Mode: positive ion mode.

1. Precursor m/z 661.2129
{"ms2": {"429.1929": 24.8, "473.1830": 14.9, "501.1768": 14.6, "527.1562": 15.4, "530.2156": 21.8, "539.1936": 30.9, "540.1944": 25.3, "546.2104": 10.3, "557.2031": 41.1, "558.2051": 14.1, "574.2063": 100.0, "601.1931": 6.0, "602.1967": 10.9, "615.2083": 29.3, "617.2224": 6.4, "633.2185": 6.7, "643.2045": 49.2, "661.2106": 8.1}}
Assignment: Formula only (level 4): C32H27F3N8O5, [M+H]+. RT = 832 s.
Annotated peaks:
m/z 661.2106 C32H28F3N8O5+ precursor
m/z 643.2045 C32H26F3N8O4+
m/z 633.2185 C31H28F3N8O4+
m/z 617.2224 C31H28F3N8O3+
m/z 615.2083 C31H26F3N8O3+
m/z 602.1967 C30H26F2N7O5+
m/z 601.1931 C30H24F3N8O3+

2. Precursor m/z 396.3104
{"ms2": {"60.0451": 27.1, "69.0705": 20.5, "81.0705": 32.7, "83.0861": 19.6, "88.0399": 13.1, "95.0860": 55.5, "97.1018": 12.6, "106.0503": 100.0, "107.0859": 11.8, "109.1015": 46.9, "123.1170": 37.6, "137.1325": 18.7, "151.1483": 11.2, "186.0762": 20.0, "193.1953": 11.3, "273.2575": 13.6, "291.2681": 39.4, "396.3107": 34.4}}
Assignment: The ion is C23H42NO4+. Likely class: Carboxylic acids and derivatives. Estimated probability 0.99. RT = 843 s.
Annotated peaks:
m/z 396.3107 C23H42NO4+ precursor
m/z 291.2681 C20H35O+
m/z 273.2575 C20H33+
m/z 193.1953 C14H25+
m/z 186.0762 C8H12NO4+
m/z 151.1483 C11H19+
m/z 137.1325 C10H17+
m/z 123.1170 C9H15+
m/z 109.1015 C8H13+
m/z 107.0859 C8H11+
m/z 106.0503 C3H8NO3+
m/z 97.1018 C7H13+
m/z 95.0860 C7H11+
m/z 88.0399 C3H6NO2+
m/z 83.0861 C6H11+
m/z 81.0705 C6H9+
m/z 69.0705 C5H9+
m/z 60.0451 C2H6NO+

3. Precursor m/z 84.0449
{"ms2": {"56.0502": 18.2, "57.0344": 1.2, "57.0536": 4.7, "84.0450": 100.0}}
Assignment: The ion is C4H6NO+. Estimated probability 0.91. RT = 876 s.
Annotated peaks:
m/z 84.0450 C4H6NO+ precursor
m/z 57.0344 C3H5O+
m/z 56.0502 C3H6N+

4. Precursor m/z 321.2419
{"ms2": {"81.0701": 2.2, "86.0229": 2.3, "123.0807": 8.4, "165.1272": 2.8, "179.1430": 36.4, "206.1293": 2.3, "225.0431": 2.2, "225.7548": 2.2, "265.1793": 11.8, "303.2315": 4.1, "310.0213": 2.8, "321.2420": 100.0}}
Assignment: The ion is C20H33O3+. Estimated probability 1.00. RT = 862 s.
Annotated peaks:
m/z 321.2420 C20H33O3+ precursor
m/z 179.1430 C12H19O+
m/z 165.1272 C11H17O+
m/z 123.0807 C8H11O+
m/z 81.0701 C6H9+

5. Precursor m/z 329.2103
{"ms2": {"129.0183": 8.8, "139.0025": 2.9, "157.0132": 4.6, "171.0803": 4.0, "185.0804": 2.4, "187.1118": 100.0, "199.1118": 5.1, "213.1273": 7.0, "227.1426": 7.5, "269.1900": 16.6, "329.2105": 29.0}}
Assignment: C21H29O3+; most likely C21H28O3 as [M+H]+. No structure assigned. Estimated probability 0.97. RT = 928 s.
Ranked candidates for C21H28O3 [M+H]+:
methyl 7-oxodehydroabietate, COC(=O)C1(C)CCCC2(C)c3ccc(C(C)C)cc3C(=O)CC12 (0.49)
COC(=O)C1(C)CCCC2(C)c3cc(O)c(C(C)C)cc3C=CC12 (0.14)
C=C(C)c1cc(O)cc2c1CCC1C(C)(C(=O)OC)CCCC21C (0.06)
not listed (0.31)
Annotated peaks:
m/z 329.2105 C21H29O3+ precursor
m/z 269.1900 C19H25O+
m/z 213.1273 C15H17O+
m/z 199.1118 C14H15O+
m/z 187.1118 C13H15O+
m/z 171.0803 C12H11O+

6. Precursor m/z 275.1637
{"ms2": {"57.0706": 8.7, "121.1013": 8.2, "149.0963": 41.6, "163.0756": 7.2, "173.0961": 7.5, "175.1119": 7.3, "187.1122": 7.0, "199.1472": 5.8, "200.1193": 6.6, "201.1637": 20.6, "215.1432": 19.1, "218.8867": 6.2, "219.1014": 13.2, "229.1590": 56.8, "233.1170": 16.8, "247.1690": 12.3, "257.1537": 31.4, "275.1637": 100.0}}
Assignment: The ion is C17H23O3+. Estimated probability 1.00. RT = 871 s.
Annotated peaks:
m/z 275.1637 C17H23O3+ precursor
m/z 257.1537 C17H21O2+
m/z 247.1690 C16H23O2+
m/z 233.1170 C14H17O3+
m/z 229.1590 C16H21O+
m/z 219.1014 C13H15O3+
m/z 215.1432 C15H19O+
m/z 201.1637 C15H21+
m/z 200.1193 C14H16O+•
m/z 187.1122 C13H15O+
m/z 175.1119 C12H15O+
m/z 173.0961 C12H13O+
m/z 163.0756 C10H11O2+
m/z 149.0963 C10H13O+
m/z 121.1013 C9H13+
m/z 57.0706 C4H9+

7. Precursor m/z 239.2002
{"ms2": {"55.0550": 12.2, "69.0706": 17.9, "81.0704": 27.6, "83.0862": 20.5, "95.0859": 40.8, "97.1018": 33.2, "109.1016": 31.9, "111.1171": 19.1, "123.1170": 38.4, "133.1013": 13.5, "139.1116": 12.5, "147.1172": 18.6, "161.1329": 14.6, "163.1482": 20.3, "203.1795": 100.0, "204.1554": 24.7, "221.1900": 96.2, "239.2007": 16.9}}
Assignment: The ion is C15H27O2+. Estimated probability 1.00. RT = 927 s.
Annotated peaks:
m/z 239.2007 C15H27O2+ precursor
m/z 221.1900 C15H25O+
m/z 203.1795 C15H23+
m/z 163.1482 C12H19+
m/z 161.1329 C12H17+
m/z 139.1116 C9H15O+
m/z 123.1170 C9H15+
m/z 111.1171 C8H15+
m/z 109.1016 C8H13+
m/z 97.1018 C7H13+
m/z 95.0859 C7H11+
m/z 83.0862 C6H11+
m/z 81.0704 C6H9+
m/z 69.0706 C5H9+
m/z 55.0550 C4H7+

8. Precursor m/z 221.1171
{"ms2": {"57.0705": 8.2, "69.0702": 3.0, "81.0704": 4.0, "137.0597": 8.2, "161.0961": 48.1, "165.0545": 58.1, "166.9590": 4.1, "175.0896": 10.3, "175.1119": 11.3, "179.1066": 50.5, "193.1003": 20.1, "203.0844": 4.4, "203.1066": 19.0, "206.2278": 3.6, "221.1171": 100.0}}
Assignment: The ion is C13H17O3+. Estimated probability 1.00. RT = 860 s.
Annotated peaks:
m/z 221.1171 C13H17O3+ precursor
m/z 203.1066 C13H15O2+
m/z 179.1066 C11H15O2+
m/z 175.1119 C12H15O+
m/z 165.0545 C9H9O3+
m/z 161.0961 C11H13O+
m/z 137.0597 C8H9O2+
m/z 81.0704 C6H9+
m/z 69.0702 C5H9+
m/z 57.0705 C4H9+

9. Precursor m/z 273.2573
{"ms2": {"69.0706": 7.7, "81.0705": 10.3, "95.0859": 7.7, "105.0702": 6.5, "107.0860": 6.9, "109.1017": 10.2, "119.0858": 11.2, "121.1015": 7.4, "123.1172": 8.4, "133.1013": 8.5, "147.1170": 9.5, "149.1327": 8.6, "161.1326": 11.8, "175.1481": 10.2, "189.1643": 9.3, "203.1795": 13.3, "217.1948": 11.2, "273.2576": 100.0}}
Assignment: The ion is C20H33+. Estimated probability 0.99. RT = 926 s.
Annotated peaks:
m/z 273.2576 C20H33+ precursor
m/z 203.1795 C15H23+
m/z 189.1643 C14H21+
m/z 175.1481 C13H19+
m/z 161.1326 C12H17+
m/z 149.1327 C11H17+
m/z 147.1170 C11H15+
m/z 133.1013 C10H13+
m/z 123.1172 C9H15+
m/z 121.1015 C9H13+
m/z 119.0858 C9H11+
m/z 109.1017 C8H13+
m/z 107.0860 C8H11+
m/z 105.0702 C8H9+
m/z 95.0859 C7H11+
m/z 81.0705 C6H9+
m/z 69.0706 C5H9+

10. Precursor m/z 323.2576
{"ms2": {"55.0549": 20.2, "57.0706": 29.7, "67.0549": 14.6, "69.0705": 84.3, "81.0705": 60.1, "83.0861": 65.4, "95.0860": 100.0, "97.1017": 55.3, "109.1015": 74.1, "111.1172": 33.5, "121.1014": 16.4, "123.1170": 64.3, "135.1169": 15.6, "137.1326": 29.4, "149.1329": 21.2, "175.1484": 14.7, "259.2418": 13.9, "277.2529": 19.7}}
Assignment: The ion is C20H35O3+. Estimated probability 1.00. RT = 904 s.
Annotated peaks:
m/z 277.2529 C19H33O+
m/z 259.2418 C19H31+
m/z 175.1484 C13H19+
m/z 149.1329 C11H17+
m/z 137.1326 C10H17+
m/z 135.1169 C10H15+
m/z 123.1170 C9H15+
m/z 121.1014 C9H13+
m/z 111.1172 C8H15+
m/z 109.1015 C8H13+
m/z 97.1017 C7H13+
m/z 95.0860 C7H11+
m/z 83.0861 C6H11+
m/z 81.0705 C6H9+
m/z 69.0705 C5H9+
m/z 67.0549 C5H7+
m/z 57.0706 C4H9+
m/z 55.0549 C4H7+

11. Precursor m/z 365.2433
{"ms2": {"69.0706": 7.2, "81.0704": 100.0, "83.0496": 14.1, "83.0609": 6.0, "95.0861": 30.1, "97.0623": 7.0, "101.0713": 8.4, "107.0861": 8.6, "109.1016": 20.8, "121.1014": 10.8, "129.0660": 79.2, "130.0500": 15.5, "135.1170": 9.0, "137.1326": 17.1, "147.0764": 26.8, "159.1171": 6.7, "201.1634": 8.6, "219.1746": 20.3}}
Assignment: C20H33N2O4+; most likely C20H32N2O4 as [M+H]+. No structure assigned. Estimated probability 0.97. RT = 785 s.
Annotated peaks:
m/z 219.1746 C15H23O+
m/z 159.1171 C12H15+
m/z 147.0764 C5H11N2O3+
m/z 137.1326 C10H17+
m/z 135.1170 C10H15+
m/z 130.0500 C5H8NO3+
m/z 129.0660 C5H9N2O2+
m/z 121.1014 C9H13+
m/z 109.1016 C8H13+
m/z 107.0861 C8H11+
m/z 101.0713 C4H9N2O+
m/z 95.0861 C7H11+
m/z 83.0609 C4H7N2+
m/z 83.0496 C5H7O+
m/z 81.0704 C6H9+
m/z 69.0706 C5H9+

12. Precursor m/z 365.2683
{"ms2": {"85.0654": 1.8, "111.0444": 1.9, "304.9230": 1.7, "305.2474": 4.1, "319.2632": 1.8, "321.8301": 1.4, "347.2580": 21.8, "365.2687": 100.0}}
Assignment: C22H37O4+; most likely C22H36O4 as [M+H]+. No structure assigned. Estimated probability 0.85. RT = 874 s.
Annotated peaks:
m/z 365.2687 C22H37O4+ precursor
m/z 347.2580 C22H35O3+
m/z 319.2632 C21H35O2+
m/z 305.2474 C20H33O2+
m/z 111.0444 C6H7O2+
m/z 85.0654 C5H9O+

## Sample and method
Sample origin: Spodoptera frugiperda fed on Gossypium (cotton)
Instrument: Q Exactive
Preparation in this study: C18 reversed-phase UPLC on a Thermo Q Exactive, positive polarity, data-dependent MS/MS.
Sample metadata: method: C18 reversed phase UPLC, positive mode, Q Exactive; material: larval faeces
Project: Massive Cotton pos gutcontent faeces
